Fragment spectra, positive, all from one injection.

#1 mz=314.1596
strong (>30%): 126.092 [C7H12NO+ (loss of C8H12O5)]
medium (5-30%): 55.055 [C4H7+] 83.086 [C6H11+] 95.086 [C7H11+] 99.044 [C5H7O2+] 123.081 [C8H11O+ (loss of C7H13NO5)] 127.095 196.134 [C11H18NO2+ (loss of C4H6O4)] 236.128 [C13H18NO3+ (loss of C2H6O3)] 250.144 [C14H20NO3+ (loss of CH2O2 + H2O)] 278.139 [C15H20NO4+ (loss of 2 H2O)] 296.149 [C15H22NO5+ (loss of H2O)] 314.160 [C15H24NO6+ precursor]
weak (<5%): 81.070 [C6H9+] 93.070 [C7H9+] 95.049 107.086 109.065 [C7H9O+] 111.081 [C7H11O+] 121.101 125.060 [C7H9O2+ (loss of C8H15NO4)] 125.096 135.081 141.091 [C8H13O2+ (loss of C7H11NO4)] 149.060 [C9H9O2+ (loss of C6H15NO4)] 183.102 [C10H15O3+ (loss of C5H9NO3)] 261.148 279.159
Result: Composition C15H24NO6+; not identified further. tR 3.1 min.

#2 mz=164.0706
strong (>30%): 136.076 [C8H10NO+ (loss of CO)]
medium (5-30%): 89.060 119.086 123.081 137.079 164.071 [C9H10NO2+ precursor]
weak (<5%): 55.055 57.070 69.034 81.070 91.054 [C7H7+ (loss of C2H3NO2)] 93.070 [C7H9+ (loss of C2HNO2)] 95.049 95.086 105.034 105.070 107.086 109.101 120.081 [C8H10N+ (loss of CO2)] 121.101 137.096 145.101 147.081
Result: Composition C9H10NO2+; not identified further. tR 3.1 min.
Ranked candidates for C9H11NO3 [M+H-H2O]+: Tyrosine, NC(Cc1ccc(O)cc1)C(=O)O (0.15); 2-(2-imino-6-oxocyclohexylidene)propanoic acid, CC(C(=O)O)=C1C(=N)CCCC1=O (0.05); CC(=O)c1c(CO)cnc(C)c1O (0.04); 3-Hydroxyphenylalanine, NC(Cc1cccc(O)c1)C(=O)O (0.03); something else (0.73)

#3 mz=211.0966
strong (>30%): 105.034 [C7H5O+ (loss of C4H10O3)] 149.060 [C9H9O2+ (loss of C2H6O2)]
medium (5-30%): 106.037 150.063
Result: C11H15O4+; most likely C11H14O4 as [M+H]+. No structure assigned. Class: Benzene and substituted derivatives. tR 3.2 min.
Ranked candidates for C11H14O4 [M+H]+: 2-(2-Hydroxyethoxy)ethyl benzoate, O=C(OCCOCCO)c1ccccc1 (0.60); something else (0.40)

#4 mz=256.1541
strong (>30%): 95.086 [C7H11+ (loss of C6H11NO4)] 101.060 [C5H9O2+ (loss of C8H13NO2)] 121.101 [C9H13+ (loss of C4H9NO4)] 129.055 [C6H9O3+ (loss of C7H13NO)] 163.112 [C11H15O+ (loss of C2H7NO3)] 181.122 [C11H17O2+ (loss of C2H5NO2)] 183.102 [C10H15O3+ (loss of C3H7NO)] 223.133 241.143
medium (5-30%): 81.070 [C6H9+ (loss of C7H13NO4)] 84.081 93.070 [C7H9+ (loss of C6H13NO4)] 97.065 [C6H9O+ (loss of C7H13NO3)] 99.044 [C5H7O2+ (loss of C8H15NO2)] 107.086 [C8H11+ (loss of C5H11NO4)] 111.081 [C7H11O+ (loss of C6H11NO3)] 119.086 [C9H11+ (loss of C4H11NO4)] 123.081 [C8H11O+ (loss of C5H11NO3)] 135.117 [C10H15+ (loss of C3H7NO4)] 139.112 [C9H15O+ (loss of C4H7NO3)] 141.091 [C8H13O2+ (loss of C5H9NO2)] 149.060 165.091 [C10H13O2+ (loss of C3H9NO2)] 167.086 [C13H11+ (loss of H11NO4)] 179.107 [C11H15O2+ (loss of C2H7NO2)] 203.107 [C13H15O2+ (loss of 2 H2O + NH3)] 205.123 221.117 [C13H17O3+ (loss of H2O + NH3)]
Result: Composition C13H22NO4+; not identified further. tR 3.2 min.

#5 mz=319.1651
strong (>30%): 148.076 [C9H10NO+ (loss of C8H13NO3)] 166.086 [C9H12NO2+ (loss of C8H11NO2)] 194.082 [C10H12NO3+ (loss of C7H11NO)]
medium (5-30%): 97.065 [C6H9O+] 124.076 [C7H10NO+ (loss of C10H13NO3)] 125.060 [C7H9O2+ (loss of C10H14N2O2)] 149.079 167.090 195.085 273.160 [C16H21N2O2+ (loss of CH2O2)] 274.163 301.155 [C17H21N2O3+ (loss of H2O)]
weak (<5%): 81.070 95.086 99.044 113.060 125.096 [C8H13O+ (loss of C9H10N2O3)] 132.081 136.076 143.071 [C7H11O3+ (loss of C10H12N2O)] 176.071 [C10H10NO2+ (loss of C7H13NO2)] 205.123 223.133 231.149 [C14H19N2O+ (loss of C3H4O3)] 259.144 291.170 302.158 319.166 [C17H23N2O4+ precursor]
Result: C17H23N2O4+; most likely C17H22N2O4 as [M+H]+. No structure assigned. tR 3.2 min.

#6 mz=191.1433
strong (>30%): 131.086 [C10H11+ (loss of C3H8O)] 133.101 [C10H13+ (loss of C3H6O)] 145.101 [C11H13+ (loss of C2H6O)] 163.112 [C11H15O+ (loss of C2H4)] 173.133 [C13H17+ (loss of H2O)]
medium (5-30%): 67.055 [C5H7+ (loss of C8H12O)] 79.054 [C6H7+ (loss of C7H12O)] 81.070 [C6H9+ (loss of C7H10O)] 91.054 [C7H7+ (loss of C6H12O)] 93.070 [C7H9+ (loss of C6H10O)] 97.065 [C6H9O+ (loss of C7H10)] 105.070 [C8H9+ (loss of C5H10O)] 107.086 [C8H11+ (loss of C5H8O)] 117.070 [C9H9+ (loss of C4H10O)] 119.086 [C9H11+ (loss of C4H8O)] 121.101 [C9H13+ (loss of C4H6O)] 132.089 134.105 135.081 [C9H11O+ (loss of C4H8)] 135.117 [C10H15+ (loss of C3H4O)] 147.117 [C11H15+ (loss of C2H4O)] 149.096 [C10H13O+ (loss of C3H6)] 149.133 [C11H17+ (loss of C2H2O)] 155.086 158.109 164.115 173.096 191.143 [C13H19O+ precursor]
Result: Composition C13H19O+; not identified further. tR 3.2 min.

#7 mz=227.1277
strong (>30%): 149.060 [C9H9O2+ (loss of C3H10O2)]
medium (5-30%): 83.049 [C5H7O+ (loss of C7H12O3)] 105.034 [C7H5O+ (loss of C5H14O3)] 109.101 [C8H13+ (loss of C4H6O4)] 111.044 [C6H7O2+ (loss of C6H12O2)] 111.081 [C7H11O+ (loss of C5H8O3)] 135.117 [C10H15+ (loss of C2H4O4)] 153.127 [C10H17O+ (loss of C2H2O3)] 163.112 [C11H15O+ (loss of CH2O2 + H2O)] 181.122 [C11H17O2+ (loss of CH2O2)] 191.107 [C12H15O2+ (loss of 2 H2O)]
weak (<5%): 67.055 [C5H7+ (loss of C7H12O4)] 81.070 93.070 95.049 99.044 107.086 121.101 127.076 133.101 145.101 150.063 151.112 173.096 209.118 227.128 [C12H19O4+ precursor]
Result: Composition C12H19O4+; not identified further. tR 3.3 min.

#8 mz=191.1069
strong (>30%): 105.070 [C8H9+ (loss of C4H6O2)] 107.086 [C8H11+ (loss of C4H4O2)] 131.086 [C10H11+ (loss of C2H4O2)] 133.102 [C10H13+ (loss of C2H2O2)] 145.101 [C11H13+ (loss of CH2O2)] 163.112 [C11H15O+ (loss of CO)] 173.133 191.107 [C12H15O2+ precursor]
medium (5-30%): 67.055 [C5H7+ (loss of C7H8O2)] 79.054 [C6H7+ (loss of C6H8O2)] 81.070 [C6H9+ (loss of C6H6O2)] 91.054 [C7H7+ (loss of C5H8O2)] 93.070 [C7H9+ (loss of C5H6O2)] 97.065 [C6H9O+ (loss of C6H6O)] 109.065 [C7H9O+ (loss of C5H6O)] 117.070 [C9H9+ (loss of C3H6O2)] 119.086 [C9H11+ (loss of C3H4O2)] 121.101 [C9H13+ (loss of C3H2O2)] 128.019 129.070 [C10H9+ (loss of C2H6O2)] 134.105 135.081 [C9H11O+ (loss of C3H4O)] 135.117 [C10H15+ (loss of C2O2)] 147.117 [C11H15+ (loss of CO2)] 149.096 [C10H13O+ (loss of C2H2O)] 149.133 164.115 173.096 [C12H13O+ (loss of H2O)]
Result: Composition C12H15O2+; not identified further. tR 3.3 min.

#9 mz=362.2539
strong (>30%): 81.070 [C6H9+] 85.065 [C5H9O+] 93.070 [C7H9+] 95.049 [C6H7O+] 95.086 [C7H11+] 97.065 [C6H9O+] 99.044 [C5H7O2+] 107.086 [C8H11+] 109.065 [C7H9O+] 109.101 [C8H13+] 111.081 [C7H11O+] 121.101 [C9H13+] 123.081 [C8H11O+] 125.096 [C8H13O+] 135.081 [C9H11O+] 143.107 [C8H15O2+] 153.091 [C9H13O2+] 163.112 [C11H15O+ (loss of C7H21NO5)] 231.123 [C11H19O5+ (loss of C7H17NO)] 273.185 [C18H25O2+ (loss of H11NO4)] 291.196 [C18H27O3+ (loss of H9NO3)] 309.206 [C18H29O4+ (loss of 2 H2O + NH3)]
medium (5-30%): 83.086 [C6H11+] 119.086 [C9H11+] 137.097 [C9H13O+] 141.091 [C8H13O2+] 292.199 310.209
Result: Composition C18H36NO6+; not identified further. tR 3.3 min.

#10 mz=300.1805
strong (>30%): 99.044 [C5H7O2+] 183.102 [C10H15O3+ (loss of C5H11NO2)] 205.123 [C13H17O2+ (loss of C2H9NO3)] 223.133 [C13H19O3+ (loss of C2H7NO2)] 247.133 [C15H19O3+ (loss of 2 H2O + NH3)] 265.143 [C15H21O4+ (loss of H2O + NH3)] 283.154 [C15H23O5+ (loss of NH3)]
medium (5-30%): 81.070 [C6H9+] 83.049 [C5H7O+] 89.060 [C4H9O2+] 95.049 [C6H7O+] 95.086 [C7H11+] 97.065 [C6H9O+] 101.060 [C5H9O2+ (loss of C10H17NO3)] 107.086 [C8H11+ (loss of C7H15NO5)] 109.065 [C7H9O+ (loss of C8H17NO4)] 111.081 [C7H11O+ (loss of C8H15NO4)] 123.081 [C8H11O+ (loss of C7H15NO4)] 125.096 [C8H13O+ (loss of C7H13NO4)] 127.076 [C7H11O2+ (loss of C8H15NO3)] 132.029 137.096 [C9H13O+ (loss of C6H13NO4)] 149.096 [C10H13O+ (loss of C5H13NO4)] 155.107 [C9H15O2+ (loss of C6H11NO3)] 165.091 [C10H13O2+ (loss of C5H13NO3)] 167.107 [C10H15O2+ (loss of C5H11NO3)] 207.102 [C12H15O3+ (loss of C3H11NO2)] 266.147
Result: Composition C15H26NO5+; not identified further. tR 3.3 min.

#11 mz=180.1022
strong (>30%): 134.097 [C9H12N+ (loss of CH2O2)] 162.091 [C10H12NO+ (loss of H2O)] 180.102 [C10H14NO2+ precursor]
medium (5-30%): 99.044 [C5H7O2+ (loss of C5H7N)] 111.969 120.081 [C8H10N+ (loss of C2H4O2)] 121.101 [C9H13+ (loss of CHNO2)] 135.100 163.095
weak (<5%): 57.034 [C3H5O+ (loss of C7H9NO)] 71.049 [C4H7O+ (loss of C6H7NO)] 82.065 85.029 93.070 [C7H9+ (loss of C3H5NO2)] 106.065 107.086 112.967 117.070 119.086 121.089 123.081 135.081 [C9H11O+ (loss of CH3NO)] 137.060 138.092 139.964 140.962 147.068 163.076
Result: Composition C10H14NO2+; not identified further. tR 3.3 min.

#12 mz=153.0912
strong (>30%): 95.049 [C6H7O+ (loss of C3H6O)] 111.081 [C7H11O+ (loss of C2H2O)] 153.091 [C9H13O2+ precursor]
medium (5-30%): 72.937 93.070 [C7H9+ (loss of C2H4O2)] 107.086 [C8H11+ (loss of CH2O2)] 109.065 [C7H9O+ (loss of C2H4O)] 111.044 [C6H7O2+ (loss of C3H6)] 112.084 113.964 135.081 [C9H11O+ (loss of H2O)]
weak (<5%): 67.055 [C5H7+ (loss of C4H6O2)] 71.049 79.054 [C6H7+ (loss of C3H6O2)] 81.070 [C6H9+ (loss of C3H4O2)] 90.948 91.054 94.073 95.086 [C7H11+ (loss of C2H2O2)] 96.053 97.065 109.101 [C8H13+ (loss of CO2)] 111.968 117.070 125.060 [C7H9O2+ (loss of C2H4)] 125.096 [C8H13O+ (loss of CO)] 130.017 131.974
Result: Composition C9H13O2+; not identified further. tR 3.3 min.

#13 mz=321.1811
strong (>30%): 108.081 [C7H10N+] 126.092 [C7H12NO+ (loss of C10H13NO3)] 150.091 [C9H12NO+ (loss of C8H13NO3)] 168.102 [C9H14NO2+ (loss of C8H11NO2)] 178.086 [C10H12NO2+ (loss of C7H13NO2)] 275.175 [C16H23N2O2+ (loss of CH2O2)]
medium (5-30%): 55.055 [C4H7+] 83.086 [C6H11+] 99.044 [C5H7O2+] 136.076 [C8H10NO+ (loss of C9H15NO3)] 151.095 169.105 179.090 196.097 [C10H14NO3+ (loss of C7H11NO)] 233.165 [C14H21N2O+ (loss of C3H4O3)] 276.179 293.186 [C16H25N2O3+ (loss of CO)] 303.170 [C17H23N2O3+ (loss of H2O)] 304.174 321.183 [C17H25N2O4+ precursor]
weak (<5%): 81.070 95.086 109.084 125.096 127.095 134.097 [C9H12N+ (loss of C8H13NO4)] 261.160 304.227
Result: C17H25N2O4+; most likely C17H24N2O4 as [M+H]+. No structure assigned. tR 3.3 min.

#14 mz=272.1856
strong (>30%): 127.076 [C7H11O2+ (loss of C7H15NO2)] 149.060 [C9H9O2+ (loss of C5H17NO2)] 219.138 [C14H19O2+ (loss of 2 H2O + NH3)] 237.149 [C14H21O3+ (loss of H2O + NH3)]
medium (5-30%): 81.070 [C6H9+ (loss of C8H17NO4)] 83.049 [C5H7O+ (loss of C9H19NO3)] 93.070 [C7H9+ (loss of C7H17NO4)] 95.086 [C7H11+ (loss of C7H15NO4)] 99.044 [C5H7O2+ (loss of C9H19NO2)] 99.081 [C6H11O+ (loss of C8H15NO3)] 107.086 [C8H11+ (loss of C6H15NO4)] 111.081 [C7H11O+ (loss of C7H15NO3)] 123.081 [C8H11O+ (loss of C6H15NO3)] 133.101 [C10H13+ (loss of C4H13NO4)] 135.081 [C9H11O+ (loss of C5H15NO3)] 139.076 [C8H11O2+ (loss of C6H15NO2)] 141.091 [C8H13O2+ (loss of C6H13NO2)] 149.096 [C10H13O+ (loss of C4H13NO3)] 151.075 153.091 [C9H13O2+ (loss of C5H13NO2)] 169.086 [C9H13O3+ (loss of C5H13NO)] 177.091 [C11H13O2+ (loss of C3H13NO2)] 221.154 225.102 226.106 238.152 239.164 255.123
Result: C14H26NO4+; most likely C14H22O4 as [M+NH4]+. No structure assigned. tR 3.4 min.

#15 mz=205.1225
strong (>30%): 107.049 [C7H7O+ (loss of C6H10O)] 159.117 [C12H15+ (loss of CH2O2)] 163.075 [C10H11O2+ (loss of C3H6)]
medium (5-30%): 105.070 [C8H9+ (loss of C5H8O2)] 117.070 [C9H9+ (loss of C4H8O2)] 119.086 [C9H11+ (loss of C4H6O2)] 131.086 [C10H11+ (loss of C3H6O2)] 143.107 148.112 160.120 164.079 177.091 [C11H13O2+ (loss of C2H4)] 205.123 [C13H17O2+ precursor]
weak (<5%): 55.055 71.049 91.054 [C7H7+ (loss of C6H10O2)] 95.086 [C7H11+ (loss of C6H6O2)] 99.044 108.053 113.096 118.073 135.081 147.081 149.096
Result: Composition C13H17O2+; not identified further. Class: Phenylpropanoic acids. tR 3.4 min.

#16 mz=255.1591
strong (>30%): 167.086 [C13H11+ (loss of CH12O4)] 169.086 [C9H13O3+ (loss of C5H10O)]
medium (5-30%): 81.070 [C6H9+ (loss of C8H14O4)] 85.065 [C5H9O+ (loss of C9H14O3)] 89.060 93.070 [C7H9+ (loss of C7H14O4)] 95.086 [C7H11+ (loss of C7H12O4)] 99.044 [C5H7O2+ (loss of C9H16O2)] 107.086 [C8H11+ (loss of C6H12O4)] 109.065 [C7H9O+ (loss of C7H14O3)] 111.081 [C7H11O+ (loss of C7H12O3)] 123.081 [C8H11O+ (loss of C6H12O3)] 133.086 133.102 [C10H13+ (loss of C4H10O4)] 135.081 [C9H11O+ (loss of C5H12O3)] 141.091 [C8H13O2+ (loss of C6H10O2)] 149.060 151.075 [C9H11O2+ (loss of C5H12O2)] 151.112 [C10H15O+ (loss of C4H8O3)] 170.089 207.149 209.154 [C13H21O2+ (loss of CH2O2)] 219.138 [C14H19O2+ (loss of 2 H2O)] 220.133 221.117 [C13H17O3+ (loss of CH6O)] 237.149 [C14H21O3+ (loss of H2O)] 239.149 255.159 [C14H23O4+ precursor]
Result: Composition C14H23O4+; not identified further. tR 3.4 min.

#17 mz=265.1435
strong (>30%): 85.065 [C5H9O+ (loss of C10H12O3)] 93.070 [C7H9+ (loss of C8H12O4)] 95.086 [C7H11+ (loss of C8H10O4)] 99.044 [C5H7O2+ (loss of C10H14O2)] 101.060 [C5H9O2+ (loss of C10H12O2)] 107.086 [C8H11+ (loss of C7H10O4)] 109.065 [C7H9O+ (loss of C8H12O3)] 119.086 [C9H11+ (loss of C6H10O4)] 121.101 [C9H13+ (loss of C6H8O4)] 123.081 [C8H11O+ (loss of C7H10O3)] 135.081 [C9H11O+ (loss of C6H10O3)] 137.096 [C9H13O+ (loss of C6H8O3)] 145.102 [C11H13+ (loss of C4H8O4)] 165.091 [C10H13O2+ (loss of C5H8O2)] 183.102 [C10H15O3+ (loss of C5H6O)] 187.112 [C13H15O+ (loss of C2H6O3)] 205.123 [C13H17O2+ (loss of C2H4O2)] 224.037 247.133 [C15H19O3+ (loss of H2O)] 265.143 [C15H21O4+ precursor]
medium (5-30%): 71.049 [C4H7O+ (loss of C11H14O3)] 81.070 [C6H9+ (loss of C9H12O4)] 105.070 [C8H9+ (loss of C7H12O4)] 149.096 [C10H13O+ (loss of C5H8O3)] 159.117 [C12H15+ (loss of C3H6O4)] 181.086 [C10H13O3+ (loss of C5H8O)] 229.122 [C15H17O2+ (loss of 2 H2O)] 242.047
Result: Composition C15H21O4+; not identified further. tR 3.4 min.

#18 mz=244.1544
strong (>30%): 95.086 [C7H11+ (loss of C5H11NO4)] 155.107 [C9H15O2+ (loss of C3H7NO2)]
medium (5-30%): 55.055 [C4H7+ (loss of C8H15NO4)] 67.055 [C5H7+ (loss of C7H15NO4)] 81.070 [C6H9+ (loss of C6H13NO4)] 86.097 90.055 91.054 [C7H7+ (loss of C5H15NO4)] 93.070 [C7H9+ (loss of C5H13NO4)] 95.049 [C6H7O+ (loss of C6H15NO3)] 97.101 [C7H13+ (loss of C5H9NO4)] 99.044 [C5H7O2+ (loss of C7H15NO2)] 107.086 [C8H11+ (loss of C4H11NO4)] 109.101 [C8H13+ (loss of C4H9NO4)] 119.086 [C9H11+ (loss of C3H11NO4)] 121.101 [C9H13+ (loss of C3H9NO4)] 125.096 [C8H13O+ (loss of C4H9NO3)] 127.076 [C7H11O2+ (loss of C5H11NO2)] 137.096 [C9H13O+ (loss of C3H9NO3)] 143.107 [C8H15O2+ (loss of C4H7NO2)] 156.110 163.112 [C11H15O+ (loss of CH7NO3)] 191.107 [C12H15O2+ (loss of 2 H2O + NH3)] 198.093 200.107 209.117 [C12H17O3+ (loss of H2O + NH3)] 209.154 227.128 [C12H19O4+ (loss of NH3)]
Result: Composition C12H22NO4+; not identified further. tR 3.4 min.

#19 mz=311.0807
strong (>30%): 108.044 [C6H6NO+] 156.012 [C6H6NO2S+ (loss of C6H9N3O2)] 156.077 [C6H10N3O2+ (loss of C6H5NO2S)] 311.081 [C12H15N4O4S+ precursor]
medium (5-30%): 92.049 [C6H6N+] 218.023 [C6H8N3O4S+ (loss of C6H7N)] 245.103 [C12H13N4O2+ (loss of H2O2S)]
weak (<5%): 68.050 109.048 110.060 [C6H8NO+] 127.050 [C5H7N2O2+ (loss of C7H8N2O2S)] 154.061 [C6H8N3O2+ (loss of C6H7NO2S)] 155.069 157.015 157.080 158.007 173.059 230.080 246.107
Result: [M+H]+, C12H14N4O4S, COc1cc(NS(=O)(=O)c2ccc(N)cc2)nc(OC)n1, Sulfadimethoxine [level 2] The isomer Sulfadoxine (COc1ncnc(NS(=O)(=O)c2ccc(N)cc2)c1OC) fits about as well. (Benzenoids / Benzene and substituted derivatives). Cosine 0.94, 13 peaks. tR 3.4 min.

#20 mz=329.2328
strong (>30%): 95.086 [C7H11+] 107.086 [C8H11+] 123.081 [C8H11O+] 125.096 [C8H13O+] 127.112 [C8H15O+] 141.091 [C8H13O2+ (loss of C10H20O3)] 155.107 [C9H15O2+ (loss of C9H18O3)] 169.086 [C9H13O3+ (loss of C9H20O2)] 189.128 209.118 211.170 [C13H23O2+ (loss of C5H10O3)] 267.159 [C15H23O4+ (loss of C3H10O)] 275.201 [C18H27O2+ (loss of 3 H2O)] 295.191 [C17H27O4+ (loss of CH6O)] 313.165
medium (5-30%): 81.070 [C6H9+] 85.065 [C5H9O+] 93.070 [C7H9+] 99.044 [C5H7O2+] 121.101 [C9H13+] 127.076 [C7H11O2+] 149.096 [C10H13O+ (loss of C8H20O4)] 165.128 [C11H17O+ (loss of C7H16O4)] 167.107 [C10H15O2+ (loss of C8H18O3)] 193.159 [C13H21O+ (loss of C5H12O4)] 277.180 [C17H25O3+ (loss of CH8O2)] 293.211 [C18H29O3+ (loss of 2 H2O)] 295.154
Result: Ion formula probably C18H33O5+. tR 3.4 min.

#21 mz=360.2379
strong (>30%): 55.055 [C4H7+] 59.050 [C3H7O+] 71.049 [C4H7O+] 81.070 [C6H9+] 83.086 [C6H11+] 85.065 [C5H9O+] 93.070 [C7H9+] 95.086 [C7H11+] 97.065 [C6H9O+] 97.101 [C7H13+] 99.044 [C5H7O2+] 101.060 [C5H9O2+] 107.086 [C8H11+] 109.065 [C7H9O+] 111.081 [C7H11O+] 121.102 [C9H13+] 123.081 [C8H11O+] 125.096 [C8H13O+] 135.081 [C9H11O+] 139.076 [C8H11O2+] 143.107 [C8H15O2+] 153.091 [C9H13O2+] 157.086 [C8H13O3+] 289.180 [C18H25O3+ (loss of H9NO3)] 291.196 307.191 [C18H27O4+ (loss of 2 H2O + NH3)] 325.201 [C18H29O5+ (loss of H2O + NH3)]
medium (5-30%): 119.086 [C9H11+]
Result: Composition C18H34NO6+; not identified further. tR 3.5 min.

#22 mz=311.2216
strong (>30%): 71.049 [C4H7O+] 99.080 [C6H11O+] 105.070 [C8H9+] 107.086 [C8H11+] 109.101 [C8H13+] 123.081 [C8H11O+ (loss of C10H20O3)] 125.096 [C8H13O+ (loss of C10H18O3)] 127.112 [C8H15O+ (loss of C10H16O3)] 155.107 [C9H15O2+ (loss of C9H16O2)] 175.148 [C13H19+ (loss of C5H12O4)] 189.128 193.159 [C13H21O+ (loss of C5H10O3)] 211.169 [C13H23O2+ (loss of C5H8O2)] 275.201 [C18H27O2+ (loss of 2 H2O)] 293.211 [C18H29O3+ (loss of H2O)]
medium (5-30%): 85.065 [C5H9O+] 93.070 [C7H9+] 95.086 [C7H11+] 99.044 [C5H7O2+] 119.086 [C9H11+ (loss of C9H20O4)] 121.101 [C9H13+ (loss of C9H18O4)] 127.076 [C7H11O2+ (loss of C11H20O2)] 133.101 [C10H13+ (loss of C8H18O4)] 135.117 [C10H15+ (loss of C8H16O4)] 147.117 [C11H15+ (loss of C7H16O4)] 149.096 [C10H13O+ (loss of C8H18O3)] 151.112 [C10H15O+ (loss of C8H16O3)] 165.127 [C11H17O+ (loss of C7H14O3)]
Result: Composition C18H31O4+; not identified further. tR 3.5 min.

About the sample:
Sample origin: Homo sapiens
Acquired on: Q Exactive
Study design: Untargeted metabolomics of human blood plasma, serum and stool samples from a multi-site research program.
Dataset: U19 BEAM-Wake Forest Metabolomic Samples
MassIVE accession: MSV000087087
